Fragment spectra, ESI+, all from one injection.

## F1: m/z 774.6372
strong (>30%): 184.0729 [C5H15NO4P+]
medium (5-30%): 774.6370 [C44H89NO7P+ (precursor)]
-> ether phosphatidylcholine; PC O-36:1; C44H88NO7P; [M+H]+. Sum composition; the individual chains are not resolved.

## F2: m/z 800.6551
strong (>30%): 184.0728 [C5H15NO4P+]
medium (5-30%): 264.2675 [C18H34N+] 602.5851 [C40H76NO2+ loss of C6H15O5P] 620.6002 800.6460 [C46H91NO7P+ (precursor)]
-> Level 3: PC O-38:2 | C46H90NO7P | [M+H]+.

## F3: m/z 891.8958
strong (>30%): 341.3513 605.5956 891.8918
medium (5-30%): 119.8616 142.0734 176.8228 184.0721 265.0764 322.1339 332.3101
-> Unassigned.

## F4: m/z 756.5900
strong (>30%): 337.2726 [C21H37O3+] 365.3023 [C23H41O3+] 446.4514
medium (5-30%): 61.9050 94.0079 141.0516 299.9843 381.7629 392.2915 [C20H43NO4P+] 393.3337 [C25H45O3+]
-> Ion formula C43H83NO7P+; adduct and structure open. Class: Glycerophospholipids. (p = 0.99).

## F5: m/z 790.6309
strong (>30%): 184.0728 [C5H15NO4P+]
medium (5-30%): 185.0764
weak (<5%): 751.5065
-> Level 3: PC 36:0 | C44H88NO8P | [M+H]+.

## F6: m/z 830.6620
strong (>30%): 184.0729 [C5H15NO4P+]
medium (5-30%): 111.0278 [C2H7O5+] 152.0831 548.2819 769.3466
-> Fragments are those of a phosphatidylcholine. Mass fits PC 39:1, C47H92NO8P, as [M+H]+. Only the total of carbons and double bonds is known.

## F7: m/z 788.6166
strong (>30%): 184.0728 [C5H15NO4P+]
-> C44H87NO8P+; most likely C44H86NO8P as [M+H]+. No structure assigned. Class: Glycerophospholipids. (p = 0.99).

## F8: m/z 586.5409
strong (>30%): 313.2725 [C19H37O3+] 551.5017 [C35H67O4+ loss of H2O + NH3]
weak (<5%): 71.0854 [C5H11+]
-> Head-group and chain ions give diacylglycerol: DG 16:0_16:0, C35H68O5, [M+NH4]+. Branching and the place of the chain on the backbone are not determined.

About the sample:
Species: Homo sapiens
Mass spectrometer: Thermo Q Exactive Orbitrap
Material: prostate cancer cells
Extract: butanol-methanol 1:1
Genotype: THEM6 overexpression
Strain: CWR22res
This injection: chromatography: Reversed phase; Acquity CSH C18 (100 x 2.1mm, 1.7um); condition: CWR22res_T6_OE
Project: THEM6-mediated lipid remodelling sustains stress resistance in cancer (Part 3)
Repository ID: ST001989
